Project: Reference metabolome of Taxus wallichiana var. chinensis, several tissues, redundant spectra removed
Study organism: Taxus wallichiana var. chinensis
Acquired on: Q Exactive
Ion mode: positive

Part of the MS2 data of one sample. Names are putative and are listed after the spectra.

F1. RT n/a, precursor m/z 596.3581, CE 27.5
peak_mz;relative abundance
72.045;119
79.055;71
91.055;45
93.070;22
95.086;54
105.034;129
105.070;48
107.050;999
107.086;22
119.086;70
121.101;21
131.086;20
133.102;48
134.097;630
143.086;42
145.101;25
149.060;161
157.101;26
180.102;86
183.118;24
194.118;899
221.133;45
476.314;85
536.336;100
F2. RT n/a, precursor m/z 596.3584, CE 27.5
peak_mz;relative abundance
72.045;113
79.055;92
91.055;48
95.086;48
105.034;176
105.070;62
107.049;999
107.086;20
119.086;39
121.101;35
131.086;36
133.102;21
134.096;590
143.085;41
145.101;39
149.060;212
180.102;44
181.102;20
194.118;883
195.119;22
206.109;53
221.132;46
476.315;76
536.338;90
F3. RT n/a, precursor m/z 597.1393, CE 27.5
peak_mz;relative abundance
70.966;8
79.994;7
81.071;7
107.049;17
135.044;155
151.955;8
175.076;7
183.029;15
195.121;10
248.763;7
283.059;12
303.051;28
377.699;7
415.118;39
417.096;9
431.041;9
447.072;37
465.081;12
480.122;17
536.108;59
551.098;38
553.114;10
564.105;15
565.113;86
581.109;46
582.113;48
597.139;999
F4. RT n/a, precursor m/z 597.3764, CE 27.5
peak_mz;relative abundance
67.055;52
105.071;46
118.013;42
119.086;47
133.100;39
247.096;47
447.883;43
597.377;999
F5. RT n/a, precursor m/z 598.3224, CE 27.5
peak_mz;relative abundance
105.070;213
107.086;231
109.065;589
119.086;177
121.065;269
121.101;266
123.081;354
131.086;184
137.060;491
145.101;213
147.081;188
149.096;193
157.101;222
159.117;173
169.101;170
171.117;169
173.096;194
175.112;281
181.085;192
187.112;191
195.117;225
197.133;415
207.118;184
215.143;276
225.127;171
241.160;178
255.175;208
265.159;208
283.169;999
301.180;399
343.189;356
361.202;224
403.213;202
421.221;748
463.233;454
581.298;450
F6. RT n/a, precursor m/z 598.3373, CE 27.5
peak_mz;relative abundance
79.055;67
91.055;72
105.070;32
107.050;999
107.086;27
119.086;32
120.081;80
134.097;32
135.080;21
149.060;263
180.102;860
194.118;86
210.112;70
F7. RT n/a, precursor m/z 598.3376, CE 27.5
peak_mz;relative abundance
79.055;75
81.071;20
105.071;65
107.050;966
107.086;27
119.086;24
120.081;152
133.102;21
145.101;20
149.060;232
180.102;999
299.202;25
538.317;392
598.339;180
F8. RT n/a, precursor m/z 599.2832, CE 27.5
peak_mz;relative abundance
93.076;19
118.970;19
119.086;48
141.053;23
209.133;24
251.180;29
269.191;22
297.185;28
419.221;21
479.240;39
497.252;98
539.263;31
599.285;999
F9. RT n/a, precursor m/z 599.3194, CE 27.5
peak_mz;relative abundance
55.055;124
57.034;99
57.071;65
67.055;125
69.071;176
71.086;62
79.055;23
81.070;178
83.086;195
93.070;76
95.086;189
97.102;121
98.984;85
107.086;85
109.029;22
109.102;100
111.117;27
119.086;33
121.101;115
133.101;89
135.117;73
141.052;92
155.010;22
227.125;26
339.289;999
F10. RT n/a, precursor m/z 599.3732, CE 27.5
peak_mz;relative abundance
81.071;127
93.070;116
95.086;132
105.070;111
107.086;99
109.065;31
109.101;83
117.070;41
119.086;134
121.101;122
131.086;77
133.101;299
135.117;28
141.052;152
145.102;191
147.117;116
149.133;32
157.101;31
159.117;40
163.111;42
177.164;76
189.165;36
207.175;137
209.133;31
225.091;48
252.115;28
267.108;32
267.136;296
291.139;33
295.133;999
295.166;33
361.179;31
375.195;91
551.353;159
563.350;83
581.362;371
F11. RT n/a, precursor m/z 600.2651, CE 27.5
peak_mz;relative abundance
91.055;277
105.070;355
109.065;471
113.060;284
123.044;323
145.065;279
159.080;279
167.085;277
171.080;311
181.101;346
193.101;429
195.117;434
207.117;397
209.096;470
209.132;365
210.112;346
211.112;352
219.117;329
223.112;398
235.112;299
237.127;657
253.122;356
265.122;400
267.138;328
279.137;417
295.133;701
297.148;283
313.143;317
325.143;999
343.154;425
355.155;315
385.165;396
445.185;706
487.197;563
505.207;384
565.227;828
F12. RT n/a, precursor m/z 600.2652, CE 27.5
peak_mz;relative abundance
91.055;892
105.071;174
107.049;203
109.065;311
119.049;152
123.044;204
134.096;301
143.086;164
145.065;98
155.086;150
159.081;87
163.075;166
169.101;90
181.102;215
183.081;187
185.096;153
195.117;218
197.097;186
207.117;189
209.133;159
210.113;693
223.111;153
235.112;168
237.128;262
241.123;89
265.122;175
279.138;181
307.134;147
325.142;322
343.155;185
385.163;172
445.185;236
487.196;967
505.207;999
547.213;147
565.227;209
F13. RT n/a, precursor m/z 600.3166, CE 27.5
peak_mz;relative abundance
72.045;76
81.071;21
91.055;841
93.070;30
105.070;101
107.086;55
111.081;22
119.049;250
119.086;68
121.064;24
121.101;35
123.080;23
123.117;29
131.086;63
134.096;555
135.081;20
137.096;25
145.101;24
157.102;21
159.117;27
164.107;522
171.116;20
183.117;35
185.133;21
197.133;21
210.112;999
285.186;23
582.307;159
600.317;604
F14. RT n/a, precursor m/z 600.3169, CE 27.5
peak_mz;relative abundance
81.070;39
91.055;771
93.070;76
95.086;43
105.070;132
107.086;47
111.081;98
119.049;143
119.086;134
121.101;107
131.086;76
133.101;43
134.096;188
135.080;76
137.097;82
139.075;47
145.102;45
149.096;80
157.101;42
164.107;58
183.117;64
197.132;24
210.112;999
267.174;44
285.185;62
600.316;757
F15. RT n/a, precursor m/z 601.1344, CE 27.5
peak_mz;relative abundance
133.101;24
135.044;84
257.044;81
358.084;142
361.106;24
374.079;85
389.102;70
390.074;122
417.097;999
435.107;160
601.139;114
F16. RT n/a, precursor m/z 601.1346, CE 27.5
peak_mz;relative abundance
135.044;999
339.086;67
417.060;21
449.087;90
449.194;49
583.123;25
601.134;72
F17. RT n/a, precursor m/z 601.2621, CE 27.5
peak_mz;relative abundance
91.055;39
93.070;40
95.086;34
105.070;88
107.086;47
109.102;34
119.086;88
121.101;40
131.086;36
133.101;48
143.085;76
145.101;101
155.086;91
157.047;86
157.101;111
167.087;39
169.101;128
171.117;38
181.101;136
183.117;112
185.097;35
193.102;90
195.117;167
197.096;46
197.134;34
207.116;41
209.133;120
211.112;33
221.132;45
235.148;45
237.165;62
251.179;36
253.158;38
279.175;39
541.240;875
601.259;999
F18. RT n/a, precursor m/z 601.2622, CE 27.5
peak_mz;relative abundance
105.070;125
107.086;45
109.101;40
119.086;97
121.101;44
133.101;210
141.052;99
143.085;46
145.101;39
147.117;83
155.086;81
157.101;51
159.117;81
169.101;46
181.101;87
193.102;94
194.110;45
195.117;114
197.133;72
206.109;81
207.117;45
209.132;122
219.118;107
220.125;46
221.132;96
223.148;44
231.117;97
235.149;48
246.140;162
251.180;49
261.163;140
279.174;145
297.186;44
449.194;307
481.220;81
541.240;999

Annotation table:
F1 (596.3581): Ion C35H50NO7+, likely [M+H]+ of C35H49NO7; structure open. Class: Prenol lipids.
Fragment ions: 536.336: C33H46NO5+ loss of C2H4O2; 221.133: C17H17+; 194.118: C11H16NO2+; 180.102: C10H14NO2+; 149.060: C9H9O2+; 143.086: C11H11+; 134.097: C9H12N+; 133.102: C10H13+; 119.086: C9H11+; 107.050: C7H7O+; 105.070: C8H9+; 105.034: C7H5O+; 95.086: C7H11+; 91.055: C7H7+; 79.055: C6H7+; 72.045: C3H6NO+
Structure candidates for C35H49NO7 [M+H]+, most likely first: C=C1C(OC(=O)CC(c2ccccc2)N(C)C)CCC2(C)C1CC1CC(OC(C)=O)C(C)=C(C(OC(C)=O)C2O)C1(C)C (in silico) (15%); C=C1C(OC(=O)CC(c2ccccc2)N(C)C)CCC2(C)CC(OC(C)=O)C3=C(C)C(OC(C)=O)CC(C(O)C12)C3(C)C (in silico) (3%); not listed (82%)
F2 (596.3584): Ion C35H50NO7+, likely [M+H]+ of C35H49NO7; structure open. Class: Prenol lipids.
Fragment ions: 536.338: C33H46NO5+ loss of C2H4O2; 221.132: C17H17+; 194.118: C11H16NO2+; 180.102: C10H14NO2+; 149.060: C9H9O2+; 143.085: C11H11+; 134.096: C9H12N+; 107.049: C7H7O+; 105.070: C8H9+; 105.034: C7H5O+; 95.086: C7H11+; 91.055: C7H7+; 79.055: C6H7+; 72.045: C3H6NO+
Structure candidates for C35H49NO7 [M+H]+, most likely first: C=C1C(OC(=O)CC(c2ccccc2)N(C)C)CCC2(C)C1CC1CC(OC(C)=O)C(C)=C(C(OC(C)=O)C2O)C1(C)C (in silico) (15%); C=C1C(OC(=O)CC(c2ccccc2)N(C)C)CCC2(C)CC(OC(C)=O)C3=C(C)C(OC(C)=O)CC(C(O)C12)C3(C)C (in silico) (3%); not listed (82%)
F3 (597.1393): Ion C33H25O11+, likely [M+H]+ of C33H24O11; structure open.
Fragment ions: 597.139: C33H25O11+ (precursor); 581.109: C32H21O11+ loss of CH4; 565.113: C32H21O10+ loss of CH4O; 553.114: C31H21O10+ loss of C2H4O; 551.098: C31H19O10+ loss of C2H6O; 480.122: C29H20O7+•; 465.081: C24H17O10+; 447.072: C24H15O9+; 417.096: C24H17O7+; 415.118: C25H19O6+; 303.051: C15H11O7+; 183.029: C8H7O5+; 175.076: C11H11O2+; 135.044: C8H7O2+; 107.049: C7H7O+; 81.071: C6H9+
Structure candidates for C33H24O11 [M+H]+, most likely first: COc1ccc(-c2cc(=O)c3c(O)cc(O)c(-c4cc(-c5cc(=O)c6c(O)c(O)c(OC)cc6o5)ccc4OC)c3o2)cc1 (in silico) (13%); COc1ccc(-c2cc(=O)c3c(O)c(-c4cc(-c5cc(=O)c6c(O)c(O)c(OC)cc6o5)ccc4OC)c(O)cc3o2)cc1 (in silico) (4%); COc1ccc(-c2cc(=O)c3c(O)cc(OC)c(-c4cc(-c5cc(=O)c6c(O)c(O)c(OC)cc6o5)ccc4O)c3o2)cc1 (in silico) (3%); not listed (80%)
F4 (597.3764): Unassigned.
F5 (598.3224): Ion formula probably C30H48NO11+.
Fragment ions: 581.298: C30H45O11+ loss of NH3; 463.233: C25H35O8+; 421.221: C23H33O7+; 361.202: C21H29O5+; 301.180: C19H25O3+; 283.169: C19H23O2+; 265.159: C19H21O+; 255.175: C18H23O+; 241.160: C17H21O+; 225.127: C16H17O+; 215.143: C15H19O+; 197.133: C15H17+; 195.117: C15H15+; 187.112: C13H15O+; 181.085: C10H13O3+; 175.112: C12H15O+; 173.096: C12H13O+; 171.117: C13H15+; 169.101: C13H13+; 159.117: C12H15+; 157.101: C12H13+; 149.096: C10H13O+; 147.081: C10H11O+; 145.101: C11H13+; 137.060: C8H9O2+; 131.086: C10H11+; 123.081: C8H11O+; 121.101: C9H13+; 121.065: C8H9O+; 119.086: C9H11+; 109.065: C7H9O+; 107.086: C8H11+; 105.070: C8H9+
F6 (598.3373): Ion formula C34H48NO8+; adduct and structure open. Class: Prenol lipids.
Fragment ions: 210.112: C11H16NO3+; 194.118: C11H16NO2+; 180.102: C10H14NO2+; 149.060: C9H9O2+; 120.081: C8H10N+; 107.050: C7H7O+; 91.055: C7H7+; 79.055: C6H7+
F7 (598.3376): Ion C34H48NO8+, likely [M+H]+ of C34H47NO8; structure open. Class: Prenol lipids.
Fragment ions: 598.339: C34H48NO8+ (precursor); 538.317: C32H44NO6+ loss of C2H4O2; 180.102: C10H14NO2+; 149.060: C9H9O2+; 120.081: C8H10N+; 107.050: C7H7O+; 105.071: C8H9+; 79.055: C6H7+
Structure candidates for C34H47NO8 [M+H]+, most likely first: C=C1C(OC(=O)CC(NC)c2ccccc2)CCC2(C)C(O)C(OC(C)=O)C3=C(C)C(OC(C)=O)CC(C(O)C12)C3(C)C (30%); not listed (70%)
F8 (599.2832): Ion C31H44NaO10+, likely [M+Na]+ of C31H44O10; structure open. Class: Prenol lipids.
Fragment ions: 599.285: C31H44NaO10+ (precursor); 497.252: C27H38NaO7+; 479.240: C27H36NaO6+; 419.221: C25H32NaO4+; 297.185: C20H25O2+; 269.191: C19H25O+; 251.180: C19H23+; 209.133: C16H17+; 141.053: C5H10NaO3+; 119.086: C9H11+
F9 (599.3194): [M+H]+ of LPI 18:1, C27H51O12P.
Fragment ions: 339.289: C21H39O3+; 135.117: C10H15+; 133.101: C10H13+; 121.101: C9H13+; 109.102: C8H13+; 107.086: C8H11+; 98.984: H4O4P+; 97.102: C7H13+; 95.086: C7H11+; 93.070: C7H9+; 83.086: C6H11+; 81.070: C6H9+; 71.086: C5H11+; 69.071: C5H9+; 67.055: C5H7+; 57.071: C4H9+; 57.034: C3H5O+; 55.055: C4H7+
F10 (599.3732): Ion formula probably C39H51O5+.
Fragment ions: 581.362: C39H49O4+ loss of H2O; 551.353: C38H47O3+ loss of CH4O2; 375.195: C25H27O3+; 295.133: C19H19O3+; 225.091: C15H13O2+; 207.175: C14H23O+; 177.164: C13H21+; 163.111: C11H15O+; 159.117: C12H15+; 147.117: C11H15+; 145.102: C11H13+; 133.101: C10H13+; 131.086: C10H11+; 121.101: C9H13+; 119.086: C9H11+; 117.070: C9H9+; 109.101: C8H13+; 107.086: C8H11+; 105.070: C8H9+; 95.086: C7H11+; 93.070: C7H9+; 81.071: C6H9+
F11 (600.2651): Ion formula C28H42NO13+; adduct and structure open.
Fragment ions: 565.227: C28H37O12+ loss of H2O + NH3; 505.207: C26H33O10+ loss of C2H9NO3; 487.197: C26H31O9+; 343.154: C20H23O5+; 325.143: C20H21O4+; 313.143: C19H21O4+; 297.148: C19H21O3+; 295.133: C19H19O3+; 267.138: C18H19O2+; 265.122: C18H17O2+; 253.122: C17H17O2+; 235.112: C17H15O+; 223.112: C16H15O+; 219.117: C17H15+; 211.112: C15H15O+; 210.112: C11H16NO3+; 209.132: C16H17+; 209.096: C15H13O+; 207.117: C16H15+; 195.117: C15H15+; 193.101: C15H13+; 181.101: C14H13+; 171.080: C12H11O+; 167.085: C13H11+; 159.080: C11H11O+; 145.065: C10H9O+; 123.044: C7H7O2+; 113.060: C6H9O2+; 109.065: C7H9O+; 105.070: C8H9+; 91.055: C7H7+
F12 (600.2652): Ion formula C28H42NO13+; adduct and structure open.
Fragment ions: 505.207: C26H33O10+ loss of C2H9NO3; 487.196: C26H31O9+; 343.155: C20H23O5+; 307.134: C20H19O3+; 279.138: C19H19O2+; 265.122: C18H17O2+; 241.123: C16H17O2+; 237.128: C17H17O+; 235.112: C17H15O+; 223.111: C16H15O+; 210.113: C11H16NO3+; 209.133: C16H17+; 207.117: C16H15+; 197.097: C14H13O+; 195.117: C15H15+; 185.096: C13H13O+; 183.081: C13H11O+; 181.102: C14H13+; 169.101: C13H13+; 163.075: C10H11O2+; 159.081: C11H11O+; 155.086: C12H11+; 145.065: C10H9O+; 143.086: C11H11+; 123.044: C7H7O2+; 119.049: C8H7O+; 109.065: C7H9O+; 107.049: C7H7O+; 105.071: C8H9+; 91.055: C7H7+
F13 (600.3166): Ion formula C33H46NO9+; adduct and structure open.
Fragment ions: 600.317: C33H46NO9+ (precursor); 582.307: C33H44NO8+ loss of H2O; 210.112: C11H16NO3+; 164.107: C10H14NO+; 134.096: C9H12N+; 131.086: C10H11+; 119.086: C9H11+; 119.049: C8H7O+; 107.086: C8H11+; 105.070: C8H9+; 91.055: C7H7+; 72.045: C3H6NO+
F14 (600.3169): Ion formula C33H46NO9+; adduct and structure open.
Fragment ions: 600.316: C33H46NO9+ (precursor); 285.185: C19H25O2+; 267.174: C19H23O+; 210.112: C11H16NO3+; 183.117: C14H15+; 164.107: C10H14NO+; 157.101: C12H13+; 149.096: C10H13O+; 145.102: C11H13+; 139.075: C8H11O2+; 137.097: C9H13O+; 135.080: C9H11O+; 134.096: C9H12N+; 133.101: C10H13+; 131.086: C10H11+; 121.101: C9H13+; 119.086: C9H11+; 119.049: C8H7O+; 111.081: C7H11O+; 107.086: C8H11+; 105.070: C8H9+; 95.086: C7H11+; 93.070: C7H9+; 91.055: C7H7+
F15 (601.1344): Formula only (level 4): C32H24O12, [M+H]+.
Fragment ions: 601.139: C32H25O12+ (precursor); 435.107: C24H19O8+; 417.097: C24H17O7+; 390.074: C22H14O7+•; 389.102: C23H17O6+; 358.084: C22H14O5+•; 257.044: C14H9O5+; 135.044: C8H7O2+
F16 (601.1346): Ion formula probably C32H25O12+.
Fragment ions: 601.134: C32H25O12+ (precursor); 449.087: C24H17O9+; 339.086: C19H15O6+; 135.044: C8H7O2+
F17 (601.2621): Ion C30H42NaO11+, likely [M+Na]+ of C30H42O11; structure open.
Fragment ions: 601.259: C30H42NaO11+ (precursor); 541.240: C28H38NaO9+ loss of C2H4O2; 279.175: C20H23O+; 253.158: C18H21O+; 237.165: C18H21+; 235.148: C18H19+; 221.132: C17H17+; 209.133: C16H17+; 207.116: C16H15+; 197.096: C14H13O+; 195.117: C15H15+; 193.102: C15H13+; 183.117: C14H15+; 181.101: C14H13+; 171.117: C13H15+; 169.101: C13H13+; 167.087: C13H11+; 157.101: C12H13+; 157.047: C5H10NaO4+; 155.086: C12H11+; 145.101: C11H13+; 143.085: C11H11+; 133.101: C10H13+; 131.086: C10H11+; 121.101: C9H13+; 119.086: C9H11+; 107.086: C8H11+; 105.070: C8H9+; 93.070: C7H9+; 91.055: C7H7+
F18 (601.2622): Ion C30H42NaO11+, likely [M+Na]+ of C30H42O11; structure open.
Fragment ions: 541.240: C28H38NaO9+ loss of C2H4O2; 481.220: C26H34NaO7+; 449.194: C25H30NaO6+; 297.186: C20H25O2+; 279.174: C20H23O+; 261.163: C20H21+; 251.180: C19H23+; 246.140: C19H18+•; 235.149: C18H19+; 231.117: C18H15+; 223.148: C17H19+; 221.132: C17H17+; 219.118: C17H15+; 209.132: C16H17+; 207.117: C16H15+; 197.133: C15H17+; 195.117: C15H15+; 193.102: C15H13+; 181.101: C14H13+; 169.101: C13H13+; 159.117: C12H15+; 157.101: C12H13+; 155.086: C12H11+; 147.117: C11H15+; 143.085: C11H11+; 141.052: C5H10NaO3+; 133.101: C10H13+; 121.101: C9H13+; 119.086: C9H11+; 109.101: C8H13+; 107.086: C8H11+; 105.070: C8H9+
